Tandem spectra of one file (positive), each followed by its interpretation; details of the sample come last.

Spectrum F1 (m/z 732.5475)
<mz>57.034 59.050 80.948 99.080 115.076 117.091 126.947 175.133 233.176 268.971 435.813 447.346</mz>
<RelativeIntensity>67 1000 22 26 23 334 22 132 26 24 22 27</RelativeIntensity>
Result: [M+NH4]+ of C36H74O13: PPG (12), CC(O)COC(C)COC(C)COC(C)COC(C)COC(C)COC(C)COC(C)COC(C)COC(C)COC(C)COC(C)CO. Class: Organooxygen compounds. Estimated probability 0.95. Retention 246 s.
Chance of each structure for C36H74O13 [M+NH4]+: PPG (12), CC(O)COC(C)COC(C)COC(C)COC(C)COC(C)COC(C)COC(C)COC(C)COC(C)COC(C)COC(C)CO: 0.95 | something else: 0.05
Peaks: 57.034 C3H5O+ | 59.050 C3H7O+ | 117.091 C6H13O2+ | 175.133 C9H19O3+

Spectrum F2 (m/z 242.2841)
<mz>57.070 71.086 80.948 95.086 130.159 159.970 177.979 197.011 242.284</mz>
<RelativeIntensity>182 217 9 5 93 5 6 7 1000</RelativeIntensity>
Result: Composition C16H36N+; not identified further. Class: Organonitrogen compounds. Estimated probability 1.00. Retention 222 s.
Peaks: 57.070 C4H9+ | 71.086 C5H11+ | 130.159 C8H20N+ | 242.284 C16H36N+ (precursor)

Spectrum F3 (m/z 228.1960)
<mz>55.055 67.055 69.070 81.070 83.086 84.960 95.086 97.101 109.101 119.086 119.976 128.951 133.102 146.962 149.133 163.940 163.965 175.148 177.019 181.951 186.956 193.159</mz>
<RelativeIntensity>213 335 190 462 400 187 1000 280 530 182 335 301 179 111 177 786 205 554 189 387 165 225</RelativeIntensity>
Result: Composition C13H26NO2+; not identified further. Estimated probability 1.00. Retention 192 s.
Peaks: 55.055 C4H7+ | 67.055 C5H7+ | 69.070 C5H9+ | 81.070 C6H9+ | 83.086 C6H11+ | 95.086 C7H11+ | 97.101 C7H13+ | 109.101 C8H13+ | 119.086 C9H11+ | 149.133 C11H17+ | 175.148 C13H19+ | 193.159 C13H21O+

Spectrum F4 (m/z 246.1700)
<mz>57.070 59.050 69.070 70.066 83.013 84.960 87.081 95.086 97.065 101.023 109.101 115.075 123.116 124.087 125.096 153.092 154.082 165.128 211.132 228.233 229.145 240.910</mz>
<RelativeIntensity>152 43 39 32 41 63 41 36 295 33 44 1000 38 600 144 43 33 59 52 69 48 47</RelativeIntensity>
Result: Composition C12H24NO4+; not identified further. Estimated probability 0.99. Retention 195 s.
Peaks: 57.070 C4H9+ | 59.050 C3H7O+ | 83.013 C4H3O2+ | 87.081 C5H11O+ | 97.065 C6H9O+ | 109.101 C8H13+ | 115.075 C6H11O2+ | 125.096 C8H13O+ | 165.128 C11H17O+ | 211.132 C12H19O3+

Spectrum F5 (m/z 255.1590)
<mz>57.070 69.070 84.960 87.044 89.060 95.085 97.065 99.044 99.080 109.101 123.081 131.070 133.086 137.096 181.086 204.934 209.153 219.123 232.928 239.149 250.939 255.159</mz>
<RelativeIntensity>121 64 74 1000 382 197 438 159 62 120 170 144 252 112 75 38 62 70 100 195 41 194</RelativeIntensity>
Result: Ion C14H23O4+, likely [M+H]+ of C14H22O4; structure open. Estimated probability 0.94. Retention 198 s.
Peaks: 57.070 C4H9+ | 69.070 C5H9+ | 87.044 C4H7O2+ | 95.085 C7H11+ | 97.065 C6H9O+ | 99.044 C5H7O2+ | 99.080 C6H11O+ | 109.101 C8H13+ | 123.081 C8H11O+ | 131.070 C6H11O3+ | 137.096 C9H13O+ | 181.086 C10H13O3+ | 209.153 C13H21O2+ | 255.159 C14H23O4+ (precursor)

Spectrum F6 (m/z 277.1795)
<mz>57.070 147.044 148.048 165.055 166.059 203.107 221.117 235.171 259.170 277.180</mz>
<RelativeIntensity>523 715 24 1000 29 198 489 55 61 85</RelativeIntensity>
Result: Composition C17H25O3+; not identified further. Class: Cinnamic acids and derivatives. Estimated probability 1.00. Retention 248 s.
Peaks: 57.070 C4H9+ | 147.044 C9H7O2+ | 165.055 C9H9O3+ | 203.107 C13H15O2+ | 221.117 C13H17O3+ | 259.170 C17H23O2+ | 277.180 C17H25O3+ (precursor)

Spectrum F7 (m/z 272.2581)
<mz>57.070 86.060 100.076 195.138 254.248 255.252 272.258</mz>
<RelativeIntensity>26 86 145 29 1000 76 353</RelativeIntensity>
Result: Ion C16H34NO2+, likely [M+H]+ of C16H33NO2; structure open. Estimated probability 0.81. Retention 213 s.
Chance of each structure for C16H33NO2 [M+H]+: CCCCCCCCCCCCN1CCOC(O)C1 (in silico): 0.11 | something else: 0.89
Peaks: 86.060 C4H8NO+ | 100.076 C5H10NO+ | 254.248 C16H32NO+ | 272.258 C16H34NO2+ (precursor)

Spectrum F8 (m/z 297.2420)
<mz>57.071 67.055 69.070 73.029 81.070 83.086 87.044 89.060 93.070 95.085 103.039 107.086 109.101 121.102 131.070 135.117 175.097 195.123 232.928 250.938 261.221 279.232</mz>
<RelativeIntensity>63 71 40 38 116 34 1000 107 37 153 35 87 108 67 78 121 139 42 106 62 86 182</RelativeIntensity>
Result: Ion formula probably C18H33O3+. Estimated probability 0.82. Retention 233 s.
Peaks: 57.071 C4H9+ | 67.055 C5H7+ | 81.070 C6H9+ | 87.044 C4H7O2+ | 95.085 C7H11+ | 107.086 C8H11+ | 109.101 C8H13+ | 121.102 C9H13+ | 131.070 C6H11O3+ | 135.117 C10H15+ | 261.221 C18H29O+ | 279.232 C18H31O2+

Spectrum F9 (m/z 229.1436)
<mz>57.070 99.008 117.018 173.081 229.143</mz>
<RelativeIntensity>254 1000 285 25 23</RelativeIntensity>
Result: Ion C12H21O4+, likely [M+H]+ of C12H20O4; structure open. Class: Fatty Acyls. Estimated probability 0.99. Retention 252 s.
Chance of each structure for C12H20O4 [M+H]+: bis(2-methylpropyl) (E)-but-2-enedioate, CC(C)COC(=O)C=CC(=O)OCC(C)C: 0.30 | Dibutyl maleate, CCCCOC(=O)C=CC(=O)OCCCC: 0.29 | bis(2-methylpropyl) 2-methylidenepropanedioate, C=C(C(=O)OCC(C)C)C(=O)OCC(C)C: 0.05 | something else: 0.36
Peaks: 57.070 C4H9+ | 99.008 C4H3O3+ | 117.018 C4H5O4+ | 229.143 C12H21O4+ (precursor)

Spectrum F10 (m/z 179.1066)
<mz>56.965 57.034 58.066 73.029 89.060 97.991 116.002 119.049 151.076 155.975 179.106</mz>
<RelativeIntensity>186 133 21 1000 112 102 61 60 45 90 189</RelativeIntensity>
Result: Composition C11H15O2+; not identified further. May be an in-source fragment. Estimated probability 0.99. Retention 217 s.
Peaks: 57.034 C3H5O+ | 73.029 C3H5O2+ | 119.049 C8H7O+ | 151.076 C9H11O2+ | 179.106 C11H15O2+ (precursor)

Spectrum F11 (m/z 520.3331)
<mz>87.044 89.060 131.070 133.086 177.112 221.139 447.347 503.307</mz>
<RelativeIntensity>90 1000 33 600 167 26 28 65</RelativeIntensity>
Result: Neutral formula C22H46O12 ([M+NH4]+); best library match undecaethylene glycol, SMILES OCCOCCOCCOCCOCCOCCOCCOCCOCCOCCOCCO. Retention 194 s.
Peaks: 87.044 C4H7O2+ | 89.060 C4H9O2+ (*CCOCCO) | 131.070 C6H11O3+ | 177.112 C8H17O4+ (*CCOCCOCCOCCO) | 221.139 C10H21O5+ (*CCOCCOCCOCCOCCO) | 503.307 C22H47O12+

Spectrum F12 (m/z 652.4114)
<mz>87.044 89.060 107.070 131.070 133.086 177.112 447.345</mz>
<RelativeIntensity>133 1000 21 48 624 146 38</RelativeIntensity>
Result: Tentative: HO-PEG14-OH (C28H58O15, [M+NH4]+), OCCOCCOCCOCCOCCOCCOCCOCCOCCOCCOCCOCCOCCOCCO, or a close isomer. Retention 205 s.
Peaks: 87.044 C4H7O2+ | 89.060 C4H9O2+ | 131.070 C6H11O3+ | 177.112 C8H17O4+

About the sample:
Source given for the study: environmental samples
Mass spectrometer: Q Exactive
Study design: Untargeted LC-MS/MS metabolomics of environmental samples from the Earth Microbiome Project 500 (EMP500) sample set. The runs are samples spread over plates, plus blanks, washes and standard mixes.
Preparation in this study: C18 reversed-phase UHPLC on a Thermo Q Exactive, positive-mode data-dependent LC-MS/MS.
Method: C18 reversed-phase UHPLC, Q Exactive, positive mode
Study: EMP 500 Metabolomics
